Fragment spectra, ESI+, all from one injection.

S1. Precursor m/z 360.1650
pk 69.0342 22 = C4H5O+
pk 85.0290 73 = C4H5O2+
pk 91.0548 20 = C7H7+
pk 97.0288 19 = C5H5O2+
pk 127.0389 28 = C6H7O3+
pk 135.0440 54 = C8H7O2+
pk 145.0496 18 = C6H9O4+
pk 163.0606 11 = C6H11O5+
pk 163.0755 48 = C10H11O2+
pk 181.0858 100 = C10H13O3+
-> C16H26NO8+; most likely C16H22O8 as [M+NH4]+. No structure assigned. (p = 0.99). CE 27.5.

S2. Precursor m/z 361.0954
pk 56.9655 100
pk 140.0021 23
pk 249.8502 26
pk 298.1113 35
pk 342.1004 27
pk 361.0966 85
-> Unknown. CE 27.5.

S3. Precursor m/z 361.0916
pk 86.0972 16
pk 183.0805 19 = C13H11O+
pk 211.0758 13 = C14H11O2+
pk 212.0471 13 = C13H8O3+•
pk 243.1016 15 = C15H15O3+
pk 255.0647 45 = C15H11O4+
pk 283.0597 100 = C16H11O5+ (loss of C2H6O3)
pk 300.0630 28 = C16H12O6+•
pk 315.0859 40 = C17H15O6+ (loss of CH2O2)
pk 343.0807 34 = C18H15O7+ (loss of H2O)
-> Formula only (level 4): C18H16O8, [M+H]+. CE 27.5.

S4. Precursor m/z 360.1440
pk 60.0452 7 = C2H6NO+
pk 70.0658 6 = C4H8N+
pk 117.0701 6 = C9H9+
pk 123.0442 22 = C7H7O2+
pk 147.0437 8 = C9H7O2+
pk 163.0753 17 = C10H11O2+
pk 190.0860 12 = C11H12NO2+
pk 191.0701 60 = C11H11O3+
pk 208.0967 100 = C11H14NO3+
pk 360.1432 21 = precursor
-> C19H22NO6+; most likely C19H21NO6 as [M+H]+. No structure assigned. (p = 0.94). CE 27.5.
Chance of each structure for C19H21NO6 [M+H]+: 12% Oc1ccc(C2Oc3cc(O)c(C4CCCN4)c(O)c3CC2O)cc1O (in silico); 3% Oc1ccc(C2Oc3c(c(O)cc(O)c3C3CCCN3)CC2O)cc1O (in silico); 85% none of these

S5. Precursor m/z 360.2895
pk 106.0656 33 = C7H8N+
pk 107.0732 13 = C7H9N+•
pk 118.0653 51 = C8H8N+
pk 120.0810 100 = C8H10N+
pk 132.0810 20 = C9H10N+
pk 146.0964 31 = C10H12N+
pk 160.1119 15 = C11H14N+
pk 164.0705 33 = C9H10NO2+
pk 314.2835 59 = C22H36N+ (loss of CH2O2)
pk 360.2898 81 = precursor
-> C23H38NO2+; most likely C23H37NO2 as [M+H]+. No structure assigned. (p = 0.79). CE 27.5.
Chance of each structure for C23H37NO2 [M+H]+: 11% 2-[2-[[(E)-pentadec-4-enyl]amino]phenyl]acetic acid, CCCCCCCCCCC=CCCCNc1ccccc1CC(=O)O; 4% 2-[4-(pentadec-4-enylamino)phenyl]acetic acid, CCCCCCCCCCC=CCCCNc1ccc(CC(=O)O)cc1; 85% none of these

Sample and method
Study organism: Ginkgo biloba
MS platform: Q Exactive
Data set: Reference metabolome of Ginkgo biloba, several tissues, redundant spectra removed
